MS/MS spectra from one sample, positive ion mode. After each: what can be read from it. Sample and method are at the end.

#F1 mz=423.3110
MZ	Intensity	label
67.0551	18	C5H7+
81.0706	15	C6H9+
93.0705	12	C7H9+
95.0861	12	C7H11+
109.0652	10
109.1016	13	C8H13+
123.0808	34
179.1432	40	C12H19O+
331.2631	29	C22H35O2+
423.3121	100	C25H43O5+ (precursor)
-> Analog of MG 18:3; mass difference +70.0419, +C4H6O. Likely C25H42O5, observed as [M+H]+. The scaffold is a hypothesis. CE 27.5.

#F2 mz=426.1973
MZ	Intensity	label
72.0452	23	C3H6NO+
90.0556	41	C3H8NO2+
109.0288	24	C6H5O2+
124.0760	27	C7H10NO+
184.0970	37	C9H14NO3+
202.1076	100	C9H16NO4+
220.1183	25	C9H18NO5+
262.1287	21	C11H20NO6+
328.1392	78	C15H22NO7+
364.1606	35	C15H26NO9+
-> C17H32NO11+; most likely C17H31NO11 as [M+H]+. No structure assigned. CE 27.5.

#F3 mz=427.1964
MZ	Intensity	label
69.0344	25	C4H5O+
85.0292	35	C4H5O2+
105.0703	23	C8H9+
119.0859	27	C9H11+
135.0806	21	C9H11O+
150.0776	20
175.0755	23	C11H11O2+
203.1068	19	C13H15O2+
247.1335	38	C15H19O3+
265.1436	100	C15H21O4+
-> Composition C21H31O9+; not identified further. CE 27.5.

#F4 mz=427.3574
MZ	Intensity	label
69.0707	24	C5H9+
81.0706	25	C6H9+
93.0705	21	C7H9+
95.0861	28	C7H11+
105.0704	30	C8H9+
107.0860	21	C8H11+
119.0859	21	C9H11+
131.0857	19	C10H11+
145.1013	21	C11H13+
427.3574	100	C29H47O2+ (precursor)
-> Composition C29H47O2+; not identified further. CE 27.5.

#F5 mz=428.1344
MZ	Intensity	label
69.0344	4	C4H5O+
85.0291	7	C4H5O2+
91.0548	5	C7H7+
97.0290	9	C5H5O2+
109.0286	4	C6H5O2+
127.0392	6	C6H7O3+
128.0496	13	C9H6N+
146.0602	100	C9H8NO+
174.0552	80	C10H8NO2+
300.0868	40	C16H14NO5+
-> C22H22NO8+; most likely C22H21NO8 as [M+H]+. No structure assigned. Class: Quinolines and derivatives. CE 27.5.

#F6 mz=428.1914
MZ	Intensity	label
85.0291	21	C4H5O2+
119.0497	11	C8H7O+
137.0599	100	C8H9O2+
147.0443	20	C9H7O2+
149.0600	13	C9H9O2+
154.0505	14	C7H8NO3+
161.0600	33	C10H9O2+
203.0703	23	C12H11O3+
221.0808	29	C12H13O4+
345.1342	15	C19H21O6+
-> C20H30NO9+; most likely C20H26O9 as [M+NH4]+. No structure assigned. CE 27.5.
Possible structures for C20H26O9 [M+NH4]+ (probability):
  COc1cc(C(O)C(CO)Oc2ccc(C(O)C(O)CO)cc2OC)ccc1O (0.44)
  other (0.56)

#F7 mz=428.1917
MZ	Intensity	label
85.0291	8	C4H5O2+
119.0496	12	C8H7O+
137.0598	100	C8H9O2+
147.0441	20	C9H7O2+
154.0502	11	C7H8NO3+
161.0599	23	C10H9O2+
179.0713	9	C10H11O3+
203.0702	16	C12H11O3+
221.0811	19	C12H13O4+
345.1330	12	C19H21O6+
-> C20H30NO9+; most likely C20H26O9 as [M+NH4]+. No structure assigned. CE 27.5.
Possible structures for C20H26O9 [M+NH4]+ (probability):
  COc1cc(C(O)C(CO)Oc2ccc(C(O)C(O)CO)cc2OC)ccc1O (0.44)
  other (0.56)

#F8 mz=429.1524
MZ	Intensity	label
69.0342	1
85.0290	1
91.0547	4	C7H7+
93.0705	1
107.0499	2	C7H7O+
147.0443	2	C9H7O2+
217.0468	4	C10H10NaO4+
232.0708	41	C11H13NaO4+•
233.0774	2
429.1522	100	C21H26NaO8+ (precursor)
-> Composition C21H26NaO8+; not identified further. CE 27.5.

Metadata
Study organism: Salix chienii
MS platform: Q Exactive
Dataset: Reference metabolome of Salix chienii, several tissues, redundant spectra removed
